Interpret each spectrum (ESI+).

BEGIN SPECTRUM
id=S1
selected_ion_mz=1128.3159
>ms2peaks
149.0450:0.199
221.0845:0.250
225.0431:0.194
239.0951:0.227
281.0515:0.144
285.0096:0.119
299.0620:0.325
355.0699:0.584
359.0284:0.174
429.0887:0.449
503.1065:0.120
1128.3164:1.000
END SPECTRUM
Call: No confident match or formula.

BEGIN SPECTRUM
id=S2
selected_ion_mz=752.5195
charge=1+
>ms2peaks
86.0976:0.339
146.9818:0.330 <C2H5NaO4P+>
569.4534:0.393
693.4460:0.632 <C37H67NaO8P+ loss of C3H9N>
752.5192:1.000 <precursor>
END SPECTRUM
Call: Ion C40H76NNaO8P+, likely [M+Na]+ of C40H76NO8P; structure open. Likely class: Glycerophospholipids.

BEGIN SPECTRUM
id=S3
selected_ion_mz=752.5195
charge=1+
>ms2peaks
86.0964:0.434 <C5H12N+>
146.9818:0.352 <C2H5NaO4P+>
569.4539:0.421
693.4459:0.669 <C37H67NaO8P+ loss of C3H9N>
752.5197:1.000 <precursor>
END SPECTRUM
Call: Ion C40H76NNaO8P+, likely [M+Na]+ of C40H76NO8P; structure open. Likely class: Glycerophospholipids.

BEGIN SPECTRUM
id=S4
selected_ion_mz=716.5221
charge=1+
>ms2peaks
81.0699:0.042 <C6H9+>
95.0855:0.040 <C7H11+>
575.5032:1.000 <C37H67O4+>
576.5068:0.070
716.5226:0.320 <precursor>
END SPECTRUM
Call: PE 34:2, C39H74NO8P, [M+H]+; phosphatidylethanolamine by its class-specific fragments.

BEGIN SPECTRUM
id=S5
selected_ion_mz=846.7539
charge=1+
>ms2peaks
93.0700:0.113 <C7H9+>
95.0855:0.178 <C7H11+>
547.4720:0.448 <C35H63O4+>
575.5035:1.000 <C37H67O4+>
END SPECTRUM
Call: Ion C53H100NO6+, likely [M+NH4]+ of C53H96O6; structure open.
